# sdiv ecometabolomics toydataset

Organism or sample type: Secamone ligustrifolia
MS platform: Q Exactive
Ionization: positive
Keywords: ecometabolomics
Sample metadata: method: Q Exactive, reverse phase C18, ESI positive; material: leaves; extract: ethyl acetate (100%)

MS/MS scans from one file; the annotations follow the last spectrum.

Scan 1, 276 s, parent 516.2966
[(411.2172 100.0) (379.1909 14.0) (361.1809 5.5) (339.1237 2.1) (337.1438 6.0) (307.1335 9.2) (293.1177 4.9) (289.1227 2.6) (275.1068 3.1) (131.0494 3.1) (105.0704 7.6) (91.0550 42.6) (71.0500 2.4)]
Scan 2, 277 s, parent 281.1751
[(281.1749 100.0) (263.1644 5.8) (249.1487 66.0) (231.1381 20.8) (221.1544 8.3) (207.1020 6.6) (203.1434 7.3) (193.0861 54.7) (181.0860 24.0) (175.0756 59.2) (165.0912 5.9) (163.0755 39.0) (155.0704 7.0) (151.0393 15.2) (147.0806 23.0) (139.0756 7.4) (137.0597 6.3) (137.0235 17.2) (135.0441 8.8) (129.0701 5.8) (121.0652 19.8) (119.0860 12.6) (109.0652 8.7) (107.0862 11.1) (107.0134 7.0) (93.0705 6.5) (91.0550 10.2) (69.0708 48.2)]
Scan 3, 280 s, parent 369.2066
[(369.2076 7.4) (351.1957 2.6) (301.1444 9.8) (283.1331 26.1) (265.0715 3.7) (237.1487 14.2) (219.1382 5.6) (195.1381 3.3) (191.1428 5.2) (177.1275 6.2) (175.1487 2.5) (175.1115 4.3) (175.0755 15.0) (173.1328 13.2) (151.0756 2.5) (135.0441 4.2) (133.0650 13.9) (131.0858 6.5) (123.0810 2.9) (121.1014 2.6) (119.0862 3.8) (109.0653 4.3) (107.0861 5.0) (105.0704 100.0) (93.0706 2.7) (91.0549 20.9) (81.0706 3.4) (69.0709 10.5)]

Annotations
1 (516.2966): Likely formula C29H38O7 ([M+NH4]+, ion C29H42NO7+).
Peak formulas, by exact mass: m/z 411.2172 C25H31O5+; m/z 105.0704 C8H9+; m/z 91.0550 C7H7+
2 (281.1751): Composition C16H25O4+; not identified further.
Peak formulas, by exact mass: m/z 281.1749 precursor; m/z 263.1644 C16H23O3+ (loss of H2O); m/z 249.1487 C15H21O3+ (loss of CH4O); m/z 231.1381 C15H19O2+ (loss of CH6O2); m/z 221.1544 C14H21O2+ (loss of C2H4O2); m/z 207.1020 C12H15O3+ (loss of C4H10O); m/z 203.1434 C14H19O+ (loss of C2H6O3); m/z 193.0861 C11H13O3+ (loss of C5H12O); m/z 181.0860 C10H13O3+; m/z 165.0912 C10H13O2+; m/z 163.0755 C10H11O2+; m/z 155.0704 C8H11O3+; m/z 151.0393 C8H7O3+; m/z 147.0806 C10H11O+; m/z 139.0756 C8H11O2+; m/z 137.0597 C8H9O2+; m/z 137.0235 C7H5O3+; m/z 135.0441 C8H7O2+; m/z 129.0701 C10H9+; m/z 121.0652 C8H9O+; m/z 119.0860 C9H11+; m/z 109.0652 C7H9O+; m/z 107.0862 C8H11+; m/z 93.0705 C7H9+; m/z 91.0550 C7H7+; m/z 69.0708 C5H9+
3 (369.2066): Composition C23H29O4+; not identified further.
Peak formulas, by exact mass: m/z 369.2076 precursor; m/z 301.1444 C18H21O4+ (loss of C5H8); m/z 283.1331 C18H19O3+ (loss of C5H10O); m/z 237.1487 C14H21O3+; m/z 219.1382 C14H19O2+; m/z 177.1275 C12H17O+; m/z 175.1115 C12H15O+; m/z 175.0755 C11H11O2+; m/z 173.1328 C13H17+; m/z 135.0441 C8H7O2+; m/z 133.0650 C9H9O+; m/z 131.0858 C10H11+; m/z 109.0653 C7H9O+; m/z 107.0861 C8H11+; m/z 105.0704 C8H9+; m/z 91.0549 C7H7+; m/z 69.0709 C5H9+
